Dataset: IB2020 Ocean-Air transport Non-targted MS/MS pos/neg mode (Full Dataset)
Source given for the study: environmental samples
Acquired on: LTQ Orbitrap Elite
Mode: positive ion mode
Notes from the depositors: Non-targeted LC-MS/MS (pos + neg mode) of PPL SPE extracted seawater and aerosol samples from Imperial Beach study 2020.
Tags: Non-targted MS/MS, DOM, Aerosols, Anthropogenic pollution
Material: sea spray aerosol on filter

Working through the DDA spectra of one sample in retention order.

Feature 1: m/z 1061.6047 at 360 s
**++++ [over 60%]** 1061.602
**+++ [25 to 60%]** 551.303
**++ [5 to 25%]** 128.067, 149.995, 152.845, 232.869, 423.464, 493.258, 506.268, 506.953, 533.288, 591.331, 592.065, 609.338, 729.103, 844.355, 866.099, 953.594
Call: Not annotated.

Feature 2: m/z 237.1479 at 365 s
**++++ [over 60%]** 219.137 [C14H19O2+ (H2O lost)], 237.147 [C14H21O3+ precursor]
**++ [5 to 25%]** 81.069 [C6H9+ (C8H12O3 lost)], 101.023 [C4H5O3+ (C10H16 lost)], 109.101 [C8H13+ (C6H8O3 lost)], 111.044 [C6H7O2+ (C8H14O lost)], 119.085 [C9H11+ (C5H10O3 lost)], 121.101 [C9H13+ (C5H8O3 lost)], 137.132 [C10H17+ (C4H4O3 lost)], 159.116 [C12H15+ (C2H6O3 lost)], 163.075 [C10H11O2+ (C4H10O lost)], 173.132 [C13H17+ (CH2O2 + H2O lost)], 177.127 [C12H17O+ (C2H4O2 lost)], 179.106 [C11H15O2+ (C3H6O lost)], 191.143 [C13H19O+ (CH2O2 lost)], 201.127 [C14H17O+ (2 H2O lost)]
**+ [up to 5%]** 167.106 [C10H15O2+ (C4H6O lost)], 181.086 [C10H13O3+ (C4H8 lost)]
Call: Composition C14H21O3+; not identified further. (p = 1.00)

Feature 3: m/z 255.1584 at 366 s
**++++ [over 60%]** 121.101 [C9H13+ (C5H10O4 lost)], 219.137 [C14H19O2+ (2 H2O lost)], 227.070, 227.105, 237.092, 255.156 [C14H23O4+ precursor]
**+++ [25 to 60%]** 111.044 [C6H7O2+ (C8H16O2 lost)], 135.117 [C10H15+ (C4H8O4 lost)], 157.101 [C12H13+ (C2H10O4 lost)], 159.117 [C12H15+ (C2H8O4 lost)], 179.106 [C11H15O2+ (C3H8O2 lost)], 183.117 [C14H15+ (H8O4 lost)], 209.095, 213.089, 213.127, 217.074, 237.127, 237.148 [C14H21O3+ (H2O lost)]
Call: Composition C14H23O4+; not identified further. (p = 0.91)

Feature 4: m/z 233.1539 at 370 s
**++++ [over 60%]** 233.152 [C15H21O2+ precursor]
**+++ [25 to 60%]** 173.132 [C13H17+ (C2H4O2 lost)]
**++ [5 to 25%]** 119.085 [C9H11+ (C6H10O2 lost)], 171.116 [C13H15+ (C2H6O2 lost)], 175.111 [C12H15O+ (C3H6O lost)], 197.132 [C15H17+ (2 H2O lost)], 215.142 [C15H19O+ (H2O lost)]
**+ [up to 5%]** 105.069 [C8H9+ (C7H12O2 lost)], 131.085 [C10H11+ (C5H10O2 lost)], 133.101 [C10H13+ (C5H8O2 lost)], 145.101 [C11H13+ (C4H8O2 lost)], 159.116 [C12H15+ (C3H6O2 lost)], 163.111 [C11H15O+ (C4H6O lost)], 173.096 [C12H13O+ (C3H8O lost)], 177.090 [C11H13O2+ (C4H8 lost)], 187.148 [C14H19+ (CH2O2 lost)], 191.106 [C12H15O2+ (C3H6 lost)], 191.142 [C13H19O+ (C2H2O lost)]
Call: Composition C15H21O2+; not identified further. (p = 1.00)

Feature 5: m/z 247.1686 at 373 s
**++++ [over 60%]** 247.168 [C16H23O2+ precursor]
**++ [5 to 25%]** 189.127 [C13H17O+ (C3H6O lost)], 229.158 [C16H21O+ (H2O lost)]
**+ [up to 5%]** 133.101 [C10H13+ (C6H10O2 lost)], 135.080 [C9H11O+ (C7H12O lost)], 147.080 [C10H11O+ (C6H12O lost)], 173.096 [C12H13O+ (C4H10O lost)], 173.132 [C13H17+ (C3H6O2 lost)], 174.139 [C13H18+•], 187.111 [C13H15O+ (C3H8O lost)], 187.147 [C14H19+ (C2H4O2 lost)], 191.106 [C12H15O2+ (C4H8 lost)], 201.127 [C14H17O+ (C2H6O lost)], 203.142 [C14H19O+ (C2H4O lost)], 205.122 [C13H17O2+ (C3H6 lost)], 205.158 [C14H21O+ (C2H2O lost)], 229.086, 229.125
Call: Composition C16H23O2+; not identified further. (p = 1.00)

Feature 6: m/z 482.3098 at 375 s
**++++ [over 60%]** 186.112 [C9H16NO3+]
**+++ [25 to 60%]** 464.299 [C26H42NO6+ (H2O lost)]
**++ [5 to 25%]** 230.138 [C11H20NO4+], 482.310 [C26H44NO7+ precursor]
**+ [up to 5%]** 252.159, 446.288 [C26H40NO5+ (2 H2O lost)]
Call: Composition C26H44NO7+; not identified further. (p = 0.99)

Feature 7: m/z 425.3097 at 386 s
**++++ [over 60%]** 59.049 [C3H7O+], 117.090 [C6H13O2+]
**++ [5 to 25%]** 57.033 [C3H5O+], 99.080 [C6H11O+], 101.096, 115.075 [C6H11O2+], 175.132 [C9H19O3+]
**+ [up to 5%]** 135.101
Call: Level 2: PPG (7) | C21H44O8 | [M+H]+ | C(C)(COC(C)COC(C)COC(C)CO)OCC(C)OCC(C)OCC(C)O

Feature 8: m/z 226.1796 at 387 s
**++++ [over 60%]** 226.180 [C13H24NO2+ precursor]
**+++ [25 to 60%]** 180.174 [C12H22N+ (CH2O2 lost)]
**++ [5 to 25%]** 97.101 [C7H13+ (C6H11NO2 lost)], 163.147 [C12H19+ (CH5NO2 lost)], 173.133, 181.158 [C12H21O+ (CH3NO lost)], 198.184 [C12H24NO+ (CO lost)], 208.168 [C13H22NO+ (H2O lost)]
**+ [up to 5%]** 81.070 [C6H9+ (C7H15NO2 lost)], 83.086 [C6H11+ (C7H13NO2 lost)], 95.086 [C7H11+ (C6H13NO2 lost)], 107.086 [C8H11+ (C5H13NO2 lost)], 111.080 [C7H11O+ (C6H13NO lost)], 114.091 [C6H12NO+ (C7H12O lost)], 121.101 [C9H13+ (C4H11NO2 lost)], 138.128 [C9H16N+ (C4H8O2 lost)], 190.159 [C13H20N+ (2 H2O lost)], 208.141
Call: Composition C13H24NO2+; not identified further. (p = 1.00)

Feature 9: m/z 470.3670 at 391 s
**++++ [over 60%]** 117.091 [C6H13O2+]
**+++ [25 to 60%]** 59.049 [C3H7O+], 175.133 [C9H19O3+]
**++ [5 to 25%]** 99.080 [C6H11O+], 115.075 [C6H11O2+], 233.179
**+ [up to 5%]** 57.033 [C3H5O+], 101.096, 157.122
Call: C23H52NO8+; most likely C23H48O8 as [M+NH4]+. No structure assigned. Likely class: Organooxygen compounds. (p = 0.97).
Ranked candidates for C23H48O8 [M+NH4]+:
  CCOCC(C)OCC(C)OCC(C)OCC(C)OCC(C)OCC(C)OCC(C)O: 0.19
  CCOC(C)COC(C)COC(C)COC(C)COC(C)COC(C)COC(C)CO: 0.18
  something else: 0.63

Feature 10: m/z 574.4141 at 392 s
**++++ [over 60%]** 133.085 [C6H13O3+]
**+++ [25 to 60%]** 75.044 [C3H7O2+], 89.059 [C4H9O2+], 115.075 [C6H11O2+], 117.090 [C6H13O2+], 173.117 [C9H17O3+], 191.127 [C9H19O4+]
**++ [5 to 25%]** 57.034 [C3H5O+], 59.047, 59.050 [C3H7O+], 69.070 [C5H9+], 73.028 [C3H5O2+], 97.064 [C6H9O+], 99.080 [C6H11O+], 103.075 [C5H11O2+], 113.059 [C6H9O2+], 175.133 [C9H19O3+], 249.168 [C12H25O5+]
Call: C27H60NO11+; most likely C27H56O11 as [M+NH4]+. No structure assigned. (p = 0.94)

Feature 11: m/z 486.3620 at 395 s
**++++ [over 60%]** 103.075 [C5H11O2+]
**+++ [25 to 60%]** 59.050 [C3H7O+], 117.090 [C6H13O2+], 161.117 [C8H17O3+]
**++ [5 to 25%]** 59.047, 101.059 [C5H9O2+], 101.096 [C6H13O+], 115.075 [C6H11O2+], 175.133 [C9H19O3+], 185.116 [C10H17O3+], 219.158 [C11H23O4+], 450.030, 486.355
**+ [up to 5%]** 87.044, 99.080, 233.175
Call: C23H52NO9+; most likely C23H48O9 as [M+NH4]+. No structure assigned. Likely class: Organooxygen compounds. (p = 0.98)

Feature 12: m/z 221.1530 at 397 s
**++++ [over 60%]** 221.152 [C14H21O2+ precursor]
**++ [5 to 25%]** 119.085 [C9H11+ (C5H10O2 lost)], 159.116 [C12H15+ (C2H6O2 lost)], 161.095 [C11H13O+ (C3H8O lost)], 161.132 [C12H17+ (C2H4O2 lost)], 163.111 [C11H15O+ (C3H6O lost)], 175.111 [C12H15O+ (C2H6O lost)], 175.147 [C13H19+ (CH2O2 lost)], 185.132 [C14H17+ (2 H2O lost)], 203.142 [C14H19O+ (H2O lost)]
**+ [up to 5%]** 107.085 [C8H11+ (C6H10O2 lost)], 121.101 [C9H13+ (C5H8O2 lost)], 133.101 [C10H13+ (C4H8O2 lost)], 145.101 [C11H13+ (C3H8O2 lost)], 147.080 [C10H11O+ (C4H10O lost)], 165.090 [C10H13O2+ (C4H8 lost)], 203.106, 215.048
Call: Composition C14H21O2+; not identified further. (p = 1.00)

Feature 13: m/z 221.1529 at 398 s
**++++ [over 60%]** 221.152 [C14H21O2+ precursor]
**++ [5 to 25%]** 159.116 [C12H15+ (C2H6O2 lost)], 161.095 [C11H13O+ (C3H8O lost)], 161.132 [C12H17+ (C2H4O2 lost)], 163.111 [C11H15O+ (C3H6O lost)], 175.111 [C12H15O+ (C2H6O lost)], 175.147 [C13H19+ (CH2O2 lost)], 185.132 [C14H17+ (2 H2O lost)], 203.142 [C14H19O+ (H2O lost)], 215.048
**+ [up to 5%]** 107.085 [C8H11+ (C6H10O2 lost)], 119.085 [C9H11+ (C5H10O2 lost)], 121.101 [C9H13+ (C5H8O2 lost)], 133.101 [C10H13+ (C4H8O2 lost)], 145.101 [C11H13+ (C3H8O2 lost)], 147.080 [C10H11O+ (C4H10O lost)], 165.090 [C10H13O2+ (C4H8 lost)], 203.105
Call: Composition C14H21O2+; not identified further. (p = 1.00)

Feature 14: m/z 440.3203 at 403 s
**++++ [over 60%]** 115.075 [C6H11O2+]
**+++ [25 to 60%]** 117.091 [C6H13O2+]
**++ [5 to 25%]** 59.050 [C3H7O+], 97.064 [C6H9O+], 175.132 [C9H19O3+]
**+ [up to 5%]** 59.047, 173.117 [C9H17O3+], 233.174
Call: C21H46NO8+; most likely C21H42O8 as [M+NH4]+. No structure assigned. (p = 0.97).
Ranked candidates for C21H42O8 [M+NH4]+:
  CC(O)COC(C)COC(C)COC(C)COC(C)COC(C)COCC1CO1 (in silico): 0.13
  something else: 0.87

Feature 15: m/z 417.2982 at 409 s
**++++ [over 60%]** 273.220 [C19H29O+ (C7H12O3 lost)]
**+++ [25 to 60%]** 255.210 [C19H27+ (C7H14O4 lost)]
**+ [up to 5%]** 147.116 [C11H15+], 161.132
Call: Formula only (level 4): ion C26H41O4+; adduct uncertain.

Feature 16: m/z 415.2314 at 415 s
**++++ [over 60%]** 125.096 [C8H13O+], 189.112 [C9H17O4+]
**+++ [25 to 60%]** 97.101 [C7H13+], 171.101 [C9H15O3+], 227.127 [C12H19O4+ (C9H16O4 lost)], 415.229 [C21H35O8+ precursor]
**++ [5 to 25%]** 83.085 [C6H11+], 107.085 [C8H11+], 135.080 [C9H11O+], 143.106 [C8H15O2+], 153.091 [C9H13O2+]
**+ [up to 5%]** 245.136, 397.224
Call: Composition C21H35O8+; not identified further. (p = 0.96)

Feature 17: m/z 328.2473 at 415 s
**++++ [over 60%]** 158.117 [C8H16NO2+ (C10H18O2 lost)], 328.249 [C18H34NO4+ precursor]
**+++ [25 to 60%]** 141.090, 176.128 [C8H18NO3+ (C10H16O lost)]
**++ [5 to 25%]** 95.085, 98.096, 123.080 [C8H11O+], 135.116 [C10H15+ (C8H19NO4 lost)], 140.107 [C8H14NO+ (C10H20O3 lost)], 311.221
**+ [up to 5%]** 85.028, 310.147, 310.236 [C18H32NO3+ (H2O lost)]
Call: C18H33NO4, [M+H]+: CC(C)CC1NC(=O)CCCCCCCC(C)OC(=O)CC1O or an isomer (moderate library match).

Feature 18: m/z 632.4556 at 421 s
**++++ [over 60%]** 115.075 [C6H11O2+], 133.085 [C6H13O3+]
**+++ [25 to 60%]** 59.049 [C3H7O+], 75.044 [C3H7O2+], 103.038 [C4H7O3+], 117.090 [C6H13O2+], 173.116 [C9H17O3+], 191.127 [C9H19O4+]
**++ [5 to 25%]** 57.034 [C3H5O+], 73.028 [C3H5O2+], 89.059 [C4H9O2+], 91.038 [C3H7O3+], 97.064 [C6H9O+], 99.080 [C6H11O+], 113.059 [C6H9O2+], 175.133 [C9H19O3+], 184.072, 249.169 [C12H25O5+]
Call: C30H66NO12+; most likely C30H62O12 as [M+NH4]+. No structure assigned. (p = 0.93)

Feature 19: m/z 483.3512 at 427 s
**++++ [over 60%]** 59.049 [C3H7O+], 117.090 [C6H13O2+]
**++ [5 to 25%]** 57.034 [C3H5O+], 99.080 [C6H11O+], 101.095 [C6H13O+], 115.075 [C6H11O2+], 123.041, 175.132 [C9H19O3+], 186.111, 187.114
**+ [up to 5%]** 152.023, 157.121, 229.141, 237.109, 255.118, 328.385, 402.185, 473.705
Call: [M+H]+ of C24H50O9. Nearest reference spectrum PPG (8), CC(O)COC(C)COC(C)COC(C)COC(C)COC(C)COC(C)COC(C)CO; the fit is partial, so an isomer is as likely. Compound class: Organic oxygen compounds > Organooxygen compounds.

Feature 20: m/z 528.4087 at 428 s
**++++ [over 60%]** 117.091 [C6H13O2+]
**+++ [25 to 60%]** 59.049 [C3H7O+], 175.132 [C9H19O3+]
**++ [5 to 25%]** 115.075 [C6H11O2+], 233.179
**+ [up to 5%]** 57.033, 99.080 [C6H11O+], 101.096
Call: C26H58NO9+; most likely C26H54O9 as [M+NH4]+. No structure assigned. Likely class: Organooxygen compounds. (p = 0.90).
Ranked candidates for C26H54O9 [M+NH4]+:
  CCOC(C)COC(C)COC(C)COC(C)COC(C)COC(C)COC(C)COC(C)CO: 0.39
  CCOCC(C)OCC(C)OCC(C)OCC(C)OCC(C)OCC(C)OCC(C)OCC(C)O: 0.30
  something else: 0.31

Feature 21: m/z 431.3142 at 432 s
**++++ [over 60%]** 299.236 [C21H31O+ (C6H12O3 lost)], 413.304 [C27H41O3+ (H2O lost)], 431.312 [C27H43O4+ precursor]
**+++ [25 to 60%]** 281.225 [C21H29+ (C6H14O4 lost)], 395.293 [C27H39O2+ (2 H2O lost)]
**++ [5 to 25%]** 69.069 [C5H9+], 115.075, 147.116 [C11H15+], 161.132, 173.132 [C13H17+], 183.137, 187.147 [C14H19+], 241.194, 259.205, 269.189, 287.199, 317.247 [C21H33O2+ (C6H10O2 lost)], 377.282
Call: C27H42O4, [M+H]+: Hecogenin or an isomer (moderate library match). CC1CCC2(OC1)OC1CC3C4CCC5CC(O)CCC5(C)C4CC(=O)C3(C)C1C2C. Compound class: Lipids and lipid-like molecules / Prenol lipids.

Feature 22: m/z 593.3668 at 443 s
**++++ [over 60%]** 281.225 [C21H29+], 299.236 [C21H31O+]
**+++ [25 to 60%]** 395.293 [C27H39O2+ (C6H14O7 lost)], 575.360
**++ [5 to 25%]** 85.028 [C4H5O2+], 133.101 [C10H13+], 135.116 [C10H15+], 147.116 [C11H15+], 171.116 [C13H15+], 173.131 [C13H17+], 187.147 [C14H19+], 241.194 [C18H25+], 255.210 [C19H27+], 269.188 [C19H25O+], 317.247 [C21H33O2+], 377.283, 413.303 [C27H41O3+ (C6H12O6 lost)], 557.345 [C33H49O7+ (2 H2O lost)]
Call: Composition C33H53O9+; not identified further. (p = 0.98)

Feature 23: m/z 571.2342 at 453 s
**++++ [over 60%]** 295.114 [C13H20NaO6+], 313.124 [C13H22NaO7+], 381.150 [C17H26NaO8+ (C8H14O5 lost)], 571.231 [C25H40NaO13+ precursor]
**+++ [25 to 60%]** 281.098 [C12H18NaO6+], 299.109 [C12H20NaO7+], 367.134 [C16H24NaO8+], 399.161 [C17H28NaO9+ (C8H12O4 lost)], 467.187 [C21H32NaO10+ (C4H8O3 lost)], 485.197 [C21H34NaO11+ (C4H6O2 lost)]
**++ [5 to 25%]** 195.062 [C8H12NaO4+], 209.077 [C9H14NaO4+], 213.072 [C8H14NaO5+], 227.088 [C9H16NaO5+], 385.146
**+ [up to 5%]** 123.041, 177.088 [C9H14NaO2+]
Call: C25H40NaO13+; most likely C25H40O13 as [M+Na]+. No structure assigned. Likely class: Carboxylic acids and derivatives. (p = 0.98).
Ranked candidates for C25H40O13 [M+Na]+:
  COC(=O)CC(C)OC(=O)CC(C)OC(=O)CC(C)OC(=O)CC(C)OC(=O)CC(C)OC(=O)CC(C)O (in silico): 0.08
  CCC(O)C(=O)OC(CC)C(=O)OC(CC)C(=O)OC(CC)C(=O)OC(CC)C(=O)OC(CC)C(=O)OC: 0.05
  something else: 0.87

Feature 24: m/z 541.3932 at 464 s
**++++ [over 60%]** 59.049 [C3H7O+], 117.090 [C6H13O2+]
**++ [5 to 25%]** 57.033 [C3H5O+], 99.080 [C6H11O+], 101.095 [C6H13O+], 115.075 [C6H11O2+], 175.132 [C9H19O3+]
**+ [up to 5%]** 135.101
Call: Level 2: PPG (9) | C27H56O10 | [M+H]+ | CC(O)COC(C)COC(C)COC(C)COC(C)COC(C)COC(C)COC(C)COC(C)CO

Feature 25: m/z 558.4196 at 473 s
**++++ [over 60%]** 59.049 [C3H7O+], 117.090 [C6H13O2+]
**+++ [25 to 60%]** 175.132 [C9H19O3+]
**++ [5 to 25%]** 57.033 [C3H5O+], 99.080 [C6H11O+], 101.096 [C6H13O+], 115.075 [C6H11O2+], 233.179
**+ [up to 5%]** 157.121 [C9H17O2+]
Call: C27H56O10, seen as [M+NH4]+; assigned to PPG (9), CC(O)COC(C)COC(C)COC(C)COC(C)COC(C)COC(C)COC(C)COC(C)CO. Likely class: Organooxygen compounds. (p = 0.95).
Ranked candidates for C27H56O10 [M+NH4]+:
  PPG (9), CC(O)COC(C)COC(C)COC(C)COC(C)COC(C)COC(C)COC(C)COC(C)CO: 0.95
  something else: 0.05

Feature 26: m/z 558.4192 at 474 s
**++++ [over 60%]** 117.090 [C6H13O2+]
**+++ [25 to 60%]** 59.049 [C3H7O+], 175.132 [C9H19O3+]
**++ [5 to 25%]** 57.033 [C3H5O+], 101.095 [C6H13O+], 104.884, 115.074 [C6H11O2+], 125.878, 142.013, 220.965, 222.228, 233.173 [C12H25O4+], 554.889
**+ [up to 5%]** 449.749
Call: C27H56O10, seen as [M+NH4]+; assigned to PPG (9), CC(O)COC(C)COC(C)COC(C)COC(C)COC(C)COC(C)COC(C)COC(C)CO. Likely class: Organooxygen compounds. (p = 0.93).
Ranked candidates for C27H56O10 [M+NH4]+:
  PPG (9), CC(O)COC(C)COC(C)COC(C)COC(C)COC(C)COC(C)COC(C)COC(C)CO: 0.93
  something else: 0.07

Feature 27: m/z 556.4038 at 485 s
**++++ [over 60%]** 115.075 [C6H11O2+]
**+++ [25 to 60%]** 59.050 [C3H7O+], 117.091 [C6H13O2+]
**++ [5 to 25%]** 59.047, 97.064 [C6H9O+], 175.132 [C9H19O3+]
**+ [up to 5%]** 173.117, 233.174
Call: C27H58NO10+; most likely C27H54O10 as [M+NH4]+. No structure assigned. (p = 0.95)

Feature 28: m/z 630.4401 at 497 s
**++++ [over 60%]** 131.070 [C6H11O3+]
**++ [5 to 25%]** 59.049 [C3H7O+], 103.075 [C5H11O2+], 117.090 [C6H13O2+]
**+ [up to 5%]** 175.132, 189.111
Call: C30H64NO12+; most likely C30H60O12 as [M+NH4]+. No structure assigned. (p = 0.95).
Ranked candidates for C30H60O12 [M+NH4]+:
  CC(O)COC(C)COC(C)COC(C)COC(C)COC(C)COC(C)COC(C)COC(C)COC(C)C(=O)O (in silico): 0.09
  CC(O)COC(C)COC(C)COC(C)COC(C)COC(C)COC(C)COC(C)COC(C)COCCC(=O)O: 0.06
  something else: 0.85

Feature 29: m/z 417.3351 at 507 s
**++++ [over 60%]** 273.220 [C19H29O+ (C8H16O2 lost)]
**+++ [25 to 60%]** 255.210 [C19H27+ (C8H18O3 lost)]
**++ [5 to 25%]** 256.213, 274.224, 417.334 [C27H45O3+ precursor]
Call: Level 3: C27H44O3 | [M+H]+ | Tigogenin or isomer | CC1CCC2(OC1)OC1CC3C4CCC5CC(O)CCC5(C)C4CCC3(C)C1C2C. (Lipids and lipid-like molecules / Prenol lipids)
